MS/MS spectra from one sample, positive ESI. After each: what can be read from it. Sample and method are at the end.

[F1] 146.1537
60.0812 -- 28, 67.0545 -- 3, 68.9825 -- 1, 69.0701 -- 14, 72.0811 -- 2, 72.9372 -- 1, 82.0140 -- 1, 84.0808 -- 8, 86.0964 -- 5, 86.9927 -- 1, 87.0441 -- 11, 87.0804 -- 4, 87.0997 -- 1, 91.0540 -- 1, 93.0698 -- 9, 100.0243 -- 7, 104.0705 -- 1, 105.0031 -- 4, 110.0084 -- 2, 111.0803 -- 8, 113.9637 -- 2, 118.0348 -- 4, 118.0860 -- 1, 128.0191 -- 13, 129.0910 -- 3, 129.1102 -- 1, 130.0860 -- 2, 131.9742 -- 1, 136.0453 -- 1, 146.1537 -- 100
Assigned ions: 84.0808 C5H10N+, 69.0701 C5H9+, 60.0812 C3H10N+. Composition C8H20NO+; not identified further. It comes off at 0.3 min.
Structure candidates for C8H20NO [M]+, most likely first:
- 2-hydroxypentyl(trimethyl)azanium, CCCC(O)C[N+](C)(C)C 0.39
- 5-hydroxypentyl(trimethyl)azanium, C[N+](C)(C)CCCCCO 0.19
- (3-hydroxy-2-methylbutyl)-trimethylazanium, CC(O)C(C)C[N+](C)(C)C 0.05
- none of these 0.37

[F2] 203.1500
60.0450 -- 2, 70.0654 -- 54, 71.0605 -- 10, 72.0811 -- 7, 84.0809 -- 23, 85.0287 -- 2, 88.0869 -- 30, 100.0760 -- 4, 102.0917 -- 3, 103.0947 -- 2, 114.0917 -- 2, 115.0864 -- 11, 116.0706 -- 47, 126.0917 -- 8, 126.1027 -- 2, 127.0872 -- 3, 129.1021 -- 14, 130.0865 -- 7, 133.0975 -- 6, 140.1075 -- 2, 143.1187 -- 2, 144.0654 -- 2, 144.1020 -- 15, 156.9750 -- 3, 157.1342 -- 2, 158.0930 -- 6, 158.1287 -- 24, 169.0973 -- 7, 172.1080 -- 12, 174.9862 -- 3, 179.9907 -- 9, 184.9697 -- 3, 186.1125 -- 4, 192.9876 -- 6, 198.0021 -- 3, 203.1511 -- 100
Assigned ions: 158.1287 C7H16N3O+, 116.0706 C5H10NO2+, 88.0869 C3H10N3+, 70.0654 C4H8N+. Likely formula C8H18N4O2 ([M+H]+, ion C8H19N4O2+). Likely class: Carboxylic acids and derivatives. It comes off at 0.3 min.
Structure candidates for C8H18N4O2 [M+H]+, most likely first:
- Symmetric dimethylarginine, CN=C(NC)NCCCC(N)C(=O)O 0.20
- none of these 0.80

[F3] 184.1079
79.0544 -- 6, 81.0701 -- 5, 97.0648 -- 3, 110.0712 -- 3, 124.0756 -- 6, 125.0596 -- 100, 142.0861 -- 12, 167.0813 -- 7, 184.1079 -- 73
Fragments: 142.0861 C7H12NO2+, 125.0596 C7H9O2+. Composition C8H14N3O2+; not identified further. It comes off at 0.4 min.

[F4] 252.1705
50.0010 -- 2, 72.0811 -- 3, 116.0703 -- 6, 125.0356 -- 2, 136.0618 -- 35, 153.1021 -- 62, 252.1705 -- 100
Composition C13H22N3O2+; not identified further. This ion alone may not settle the call. It comes off at 0.5 min.

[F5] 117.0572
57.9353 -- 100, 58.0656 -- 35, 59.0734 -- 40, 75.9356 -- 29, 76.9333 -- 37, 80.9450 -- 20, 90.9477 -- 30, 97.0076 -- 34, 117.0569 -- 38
No annotation. It comes off at 1.0 min.

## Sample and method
Source given for the study: environmental samples
Instrument: Q Exactive
Method: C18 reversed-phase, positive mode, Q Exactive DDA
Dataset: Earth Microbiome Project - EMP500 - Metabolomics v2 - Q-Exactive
